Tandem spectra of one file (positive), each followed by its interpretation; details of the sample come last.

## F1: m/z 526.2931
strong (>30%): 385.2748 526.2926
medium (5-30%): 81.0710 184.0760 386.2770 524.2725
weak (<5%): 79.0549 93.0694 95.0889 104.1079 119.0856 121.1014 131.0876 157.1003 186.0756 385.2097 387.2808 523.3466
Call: Ion formula C27H45NO7P+; adduct and structure open. Likely class: Glycerophospholipids. Confidence 0.99. tR 7.8 min.
Fragment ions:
  81.0710: C6H9+
  104.1079: C5H14NO+
  184.0760: C12H10NO+
  385.2748: C25H37O3+
  526.2926: precursor

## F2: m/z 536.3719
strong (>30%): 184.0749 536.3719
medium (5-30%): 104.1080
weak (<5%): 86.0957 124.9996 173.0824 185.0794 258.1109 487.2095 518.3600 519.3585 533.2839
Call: Level 3: LPC 19:1 | C27H54NO7P | [M+H]+. tR 8.8 min.
Fragment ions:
  104.1080: C5H14NO+
  124.9996: C2H6O4P+
  173.0824: C8H13O4+
  184.0749: C5H15NO4P+
  518.3600: C27H53NO6P+ (loss of H2O)
  536.3719: precursor

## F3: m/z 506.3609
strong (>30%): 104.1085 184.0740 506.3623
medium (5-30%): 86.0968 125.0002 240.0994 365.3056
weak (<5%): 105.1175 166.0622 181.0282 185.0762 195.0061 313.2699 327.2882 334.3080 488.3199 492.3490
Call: Lipid LPC O-18:2 (C26H52NO6P, [M+H]+); chains and positions are not fixed. Confidence 0.93. tR 8.7 min.
Fragment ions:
  86.0968: C5H12N+
  104.1085: C5H14NO+
  125.0002: C2H6O4P+
  184.0740: C5H15NO4P+
  240.0994: C8H19NO5P+
  365.3056: C23H41O3+
  506.3623: precursor

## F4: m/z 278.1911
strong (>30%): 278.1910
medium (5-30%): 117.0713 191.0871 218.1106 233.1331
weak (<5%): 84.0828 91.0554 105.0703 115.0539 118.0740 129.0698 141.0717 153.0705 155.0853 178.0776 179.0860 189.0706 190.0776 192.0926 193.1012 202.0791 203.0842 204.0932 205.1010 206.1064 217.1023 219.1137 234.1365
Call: Ion formula C20H24N+; adduct and structure open. Likely class: Dibenzocycloheptenes. Confidence 1.00. tR 5.7 min.
Fragment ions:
  91.0554: C7H7+
  105.0703: C8H9+
  115.0539: C9H7+
  117.0713: C9H9+
  129.0698: C10H9+
  153.0705: C12H9+
  155.0853: C12H11+
  178.0776: C14H10+•
  179.0860: C14H11+ (loss of C6H13N)
  191.0871: C15H11+ (loss of C5H13N)
  193.1012: C15H13+ (loss of C5H11N)
  204.0932: C16H12+•
  205.1010: C16H13+ (loss of C4H11N)
  218.1106: C17H14+•
  233.1331: C18H17+ (loss of C2H7N)
  278.1910: precursor

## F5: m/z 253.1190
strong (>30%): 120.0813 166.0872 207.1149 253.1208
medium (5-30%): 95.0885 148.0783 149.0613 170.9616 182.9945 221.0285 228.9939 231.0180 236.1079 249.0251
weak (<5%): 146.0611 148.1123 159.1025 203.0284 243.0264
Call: Ion C12H17N2O4+, likely [M+H]+ of C12H16N2O4; structure open. Likely class: Carboxylic acids and derivatives. Confidence 0.98. tR 1.4 min.
Ranked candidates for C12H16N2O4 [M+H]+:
  18% Ser-phe, NC(CO)C(=O)NC(Cc1ccccc1)C(=O)O
  82% none of these
Fragment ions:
  120.0813: C8H10N+
  146.0611: C9H8NO+
  148.1123: C10H14N+
  149.0613: C9H9O2+
  159.1025: C8H15O3+ (loss of C4H2N2O)
  166.0872: C9H12NO2+ (loss of C3H5NO2)
  207.1149: C11H15N2O2+ (loss of CH2O2)
  253.1208: precursor

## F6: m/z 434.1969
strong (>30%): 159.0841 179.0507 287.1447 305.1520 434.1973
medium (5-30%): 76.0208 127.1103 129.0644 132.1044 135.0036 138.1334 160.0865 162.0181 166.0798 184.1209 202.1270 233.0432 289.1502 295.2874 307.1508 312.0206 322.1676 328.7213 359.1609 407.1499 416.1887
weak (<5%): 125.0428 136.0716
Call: Ion C18H32N3O7S+, likely [M+H]+ of C18H31N3O7S; structure open. Likely class: Carboxylic acids and derivatives. Confidence 0.91. tR 4.4 min.
Ranked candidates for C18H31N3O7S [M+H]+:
  19% CCCCCC(=O)CCSCC(NC(=O)CCC(N)C(=O)O)C(=O)NCC(=O)O (in silico)
  81% none of these
Fragment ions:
  76.0208: C2H6NS+
  125.0428: C7H9S+
  135.0036: C2H3N2O5+
  136.0716: C3H10N3O3+
  159.0841: C8H15OS+
  179.0507: C13H7O+
  202.1270: C10H20NOS+
  287.1447: C13H23N2O3S+
  416.1887: C18H30N3O6S+ (loss of H2O)
  434.1973: precursor

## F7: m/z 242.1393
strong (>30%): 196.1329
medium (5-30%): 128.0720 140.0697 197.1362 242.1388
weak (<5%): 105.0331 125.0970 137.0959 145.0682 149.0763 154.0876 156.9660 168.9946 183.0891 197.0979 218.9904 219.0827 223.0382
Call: Ion C12H20NO4+, likely [M+H]+ of C12H19NO4; structure open. Likely class: Carboxylic acids and derivatives. Confidence 0.95. tR 4.9 min.
Ranked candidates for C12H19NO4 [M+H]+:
  5% 2-(3-ethyl-4-hydroxy-5-oxo-2H-pyrrol-1-yl)hexanoic acid, CCCCC(C(=O)O)N1CC(CC)=C(O)C1=O
  5% 4-methyl-2-(4-methyl-2,6-dioxopiperidin-1-yl)pentanoic acid, CC(C)CC(C(=O)O)N1C(=O)CC(C)CC1=O
  4% 2-(2,7-dioxoazepan-1-yl)-3-methylpentanoic acid, CCC(C)C(C(=O)O)N1C(=O)CCCCC1=O
  4% CC(=O)C1CCC(=O)N1C(CC(C)C)C(=O)O (in silico)
  82% none of these
Fragment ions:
  128.0720: C6H10NO2+
  196.1329: C11H18NO2+ (loss of CH2O2)
  242.1388: precursor

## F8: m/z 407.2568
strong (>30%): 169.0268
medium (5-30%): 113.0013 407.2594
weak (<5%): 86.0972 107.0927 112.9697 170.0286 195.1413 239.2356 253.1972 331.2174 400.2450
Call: Ion formula C20H40O6P+; adduct and structure open. Another ion of the same compound would help confirm this. Confidence 0.95. tR 9.1 min.
Fragment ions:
  113.0013: CH6O4P+
  169.0268: C4H10O5P+
  407.2594: precursor

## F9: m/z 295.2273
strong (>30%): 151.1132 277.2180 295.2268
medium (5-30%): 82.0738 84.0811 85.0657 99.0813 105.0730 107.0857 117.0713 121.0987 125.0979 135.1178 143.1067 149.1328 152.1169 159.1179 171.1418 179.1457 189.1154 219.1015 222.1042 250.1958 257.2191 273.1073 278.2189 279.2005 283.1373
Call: Ion formula C18H31O3+; adduct and structure open. Confidence 1.00. tR 7.0 min.
Fragment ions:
  85.0657: C5H9O+
  99.0813: C6H11O+
  107.0857: C8H11+
  117.0713: C9H9+
  135.1178: C10H15+
  143.1067: C8H15O2+
  149.1328: C11H17+
  151.1132: C10H15O+
  159.1179: C12H15+
  277.2180: C18H29O2+ (loss of H2O)
  295.2268: precursor

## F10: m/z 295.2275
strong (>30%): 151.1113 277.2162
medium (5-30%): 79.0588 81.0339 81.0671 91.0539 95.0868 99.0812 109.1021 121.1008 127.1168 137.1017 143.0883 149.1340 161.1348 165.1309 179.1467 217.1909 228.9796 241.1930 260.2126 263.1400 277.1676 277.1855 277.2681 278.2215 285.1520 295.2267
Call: Ion formula C18H31O3+; adduct and structure open. Confidence 1.00. tR 8.5 min.
Fragment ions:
  81.0339: C5H5O+
  91.0539: C7H7+
  95.0868: C7H11+
  99.0812: C6H11O+
  109.1021: C8H13+
  121.1008: C9H13+
  149.1340: C11H17+
  151.1113: C10H15O+
  277.2162: C18H29O2+ (loss of H2O)
  295.2267: precursor

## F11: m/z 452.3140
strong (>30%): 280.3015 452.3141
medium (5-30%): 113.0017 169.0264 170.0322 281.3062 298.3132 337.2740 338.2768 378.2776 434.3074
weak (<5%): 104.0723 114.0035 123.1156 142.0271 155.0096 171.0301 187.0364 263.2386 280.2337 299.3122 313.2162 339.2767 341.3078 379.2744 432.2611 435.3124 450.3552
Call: Ion C22H47NO6P+, likely [M+H]+ of C22H46NO6P; structure open. Likely class: Glycerophospholipids. Confidence 0.94. tR 8.8 min.
Fragment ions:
  142.0271: C2H9NO4P+
  169.0264: C4H10O5P+
  187.0364: C4H12O6P+
  280.3015: C19H38N+
  298.3132: C19H40NO+
  337.2740: C21H37O3+
  341.3078: C21H41O3+
  378.2776: C19H41NO4P+ (loss of C3H6O2)
  434.3074: C22H45NO5P+ (loss of H2O)
  452.3141: precursor

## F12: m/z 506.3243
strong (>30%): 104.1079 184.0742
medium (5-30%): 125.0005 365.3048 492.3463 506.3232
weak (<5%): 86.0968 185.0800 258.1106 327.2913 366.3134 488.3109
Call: Ion formula C25H49NO7P+; adduct and structure open. Likely class: Glycerophospholipids. Confidence 0.99. tR 8.6 min.
Fragment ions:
  104.1079: C5H14NO+
  125.0005: C2H6O4P+
  184.0742: C5H15NO4P+
  327.2913: C20H39O3+
  365.3048: C23H41O3+
  506.3232: precursor

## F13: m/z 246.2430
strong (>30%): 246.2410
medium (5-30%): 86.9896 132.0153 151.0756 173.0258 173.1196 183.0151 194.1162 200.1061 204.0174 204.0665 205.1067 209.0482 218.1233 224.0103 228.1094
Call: Unassigned. tR 5.7 min.

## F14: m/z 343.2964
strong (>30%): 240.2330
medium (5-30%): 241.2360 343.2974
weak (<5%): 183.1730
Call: Ion formula C19H39N2O3+; adduct and structure open. Likely class: Carboxylic acids and derivatives. Confidence 1.00. tR 6.5 min.
Fragment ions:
  240.2330: C15H30NO+
  343.2974: precursor

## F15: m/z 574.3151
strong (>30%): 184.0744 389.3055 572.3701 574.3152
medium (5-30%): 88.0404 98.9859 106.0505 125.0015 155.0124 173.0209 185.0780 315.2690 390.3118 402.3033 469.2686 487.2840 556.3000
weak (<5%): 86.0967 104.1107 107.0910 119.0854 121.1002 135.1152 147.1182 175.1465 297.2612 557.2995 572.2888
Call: Lipid LPS 22:4 (C28H48NO9P, [M+H]+); chains and positions are not fixed. Confidence 0.94. tR 8.5 min.
Fragment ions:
  86.0967: C5H12N+
  88.0404: C3H6NO2+
  106.0505: C3H8NO3+
  147.1182: C11H15+
  173.0209: C3H10O6P+
  184.0744: C5H15NO4P+
  315.2690: C22H35O+
  389.3055: C25H41O3+
  402.3033: C25H40NO3+
  487.2840: C25H44O7P+ (loss of C3H5NO2)
  574.3152: precursor

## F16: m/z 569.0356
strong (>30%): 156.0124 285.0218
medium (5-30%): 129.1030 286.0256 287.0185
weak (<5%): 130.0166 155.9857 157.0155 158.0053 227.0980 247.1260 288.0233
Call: Ion formula C20H19Cl2N8O4S2+; adduct and structure open. Likely class: Benzene and substituted derivatives. Confidence 0.99. tR 3.9 min.
Fragment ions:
  129.1030: C6H13N2O+
  156.0124: C6H6NO2S+

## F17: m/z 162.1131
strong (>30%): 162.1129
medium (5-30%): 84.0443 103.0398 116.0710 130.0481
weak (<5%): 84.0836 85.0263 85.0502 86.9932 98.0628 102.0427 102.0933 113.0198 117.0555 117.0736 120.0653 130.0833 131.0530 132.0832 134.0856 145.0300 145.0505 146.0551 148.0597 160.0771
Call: Ion formula C7H16NO3+; adduct and structure open. Confidence 0.99. tR 0.3 min.
Fragment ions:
  84.0443: C4H6NO+ (loss of C3H10O2)
  103.0398: C4H7O3+ (loss of C3H9N)
  116.0710: C5H10NO2+ (loss of C2H6O)
  117.0555: C5H9O3+ (loss of C2H7N)
  120.0653: C4H10NO3+ (loss of C3H6)
  162.1129: precursor

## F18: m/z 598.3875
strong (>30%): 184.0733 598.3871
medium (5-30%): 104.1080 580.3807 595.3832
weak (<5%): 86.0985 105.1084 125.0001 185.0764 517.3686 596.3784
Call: Fragments are those of a lysophosphatidylcholine. Mass fits LPC 24:5, C32H56NO7P, as [M+H]+. tR 8.8 min.
Fragment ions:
  104.1080: C5H14NO+
  125.0001: C2H6O4P+
  184.0733: C5H15NO4P+
  580.3807: C32H55NO6P+ (loss of H2O)
  598.3871: precursor

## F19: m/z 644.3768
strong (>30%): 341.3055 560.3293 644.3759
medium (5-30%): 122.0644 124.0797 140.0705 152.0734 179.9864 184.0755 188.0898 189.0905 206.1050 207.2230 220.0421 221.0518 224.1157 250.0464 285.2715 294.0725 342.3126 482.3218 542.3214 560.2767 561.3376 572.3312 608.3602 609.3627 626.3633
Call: Ion C29H59NO12P+, likely [M+H]+ of C29H58NO12P; structure open. Likely class: Glycerophospholipids. Confidence 0.90. tR 8.7 min.
Ranked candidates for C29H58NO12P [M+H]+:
  16% CCCCCCCCCCCCCCCCCC(=O)OCC(O)COP(=O)(O)OCCNCC1(O)OCC(O)C(O)C1O
  16% CCCCCCCCCCCCCCCCCC(=O)OC(CO)COP(=O)(O)OCCNCC1(O)OCC(O)C(O)C1O
  68% none of these
Fragment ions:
  140.0705: C7H10NO2+
  184.0755: C12H10NO+
  341.3055: C21H41O3+
  561.3376: C25H54O11P+ (loss of C4H5NO)
  608.3602: C29H55NO10P+ (loss of 2 H2O)
  644.3759: precursor

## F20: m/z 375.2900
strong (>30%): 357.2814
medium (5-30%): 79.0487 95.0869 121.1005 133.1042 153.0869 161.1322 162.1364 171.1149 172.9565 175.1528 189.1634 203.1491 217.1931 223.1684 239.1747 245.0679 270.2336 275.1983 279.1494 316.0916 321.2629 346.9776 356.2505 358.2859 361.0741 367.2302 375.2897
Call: Ion formula C24H39O3+; adduct and structure open. Likely class: Steroids and steroid derivatives. Confidence 1.00. tR 6.8 min.
Fragment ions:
  95.0869: C7H11+
  121.1005: C9H13+
  161.1322: C12H17+
  189.1634: C14H21+
  223.1684: C14H23O2+
  357.2814: C24H37O2+ (loss of H2O)
  375.2897: precursor

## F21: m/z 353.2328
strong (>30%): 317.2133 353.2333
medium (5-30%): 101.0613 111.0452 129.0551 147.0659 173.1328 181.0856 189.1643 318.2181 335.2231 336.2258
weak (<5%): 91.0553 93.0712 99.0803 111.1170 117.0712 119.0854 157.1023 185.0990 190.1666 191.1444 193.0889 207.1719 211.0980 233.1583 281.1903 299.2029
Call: Ion formula C20H33O5+; adduct and structure open. Confidence 1.00. tR 5.2 min.
Fragment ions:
  91.0553: C7H7+
  93.0712: C7H9+
  99.0803: C6H11O+
  111.0452: C6H7O2+
  111.1170: C8H15+
  117.0712: C9H9+
  119.0854: C9H11+
  129.0551: C6H9O3+
  147.0659: C6H11O4+
  157.1023: C12H13+
  173.1328: C13H17+
  181.0856: C10H13O3+
  189.1643: C14H21+
  191.1444: C13H19O+
  211.0980: C11H15O4+
  281.1903: C20H25O+ (loss of H8O4)
  299.2029: C20H27O2+ (loss of 3 H2O)
  317.2133: C20H29O3+ (loss of 2 H2O)
  335.2231: C20H31O4+ (loss of H2O)
  353.2333: precursor

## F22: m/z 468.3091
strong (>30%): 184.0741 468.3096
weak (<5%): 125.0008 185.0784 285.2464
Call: Ion formula C22H47NO7P+; adduct and structure open. Likely class: Glycerophospholipids. Confidence 1.00. tR 7.3 min.
Fragment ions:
  184.0741: C5H15NO4P+
  468.3096: precursor

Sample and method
Sample origin: Mus musculus
Mass spectrometer: maXis
Study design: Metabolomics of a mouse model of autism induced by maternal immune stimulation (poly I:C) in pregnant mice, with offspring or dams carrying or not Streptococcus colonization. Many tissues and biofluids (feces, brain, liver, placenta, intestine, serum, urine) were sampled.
Sample metadata: treatment: poly I:C, no Streptococcus; material: colon
Title: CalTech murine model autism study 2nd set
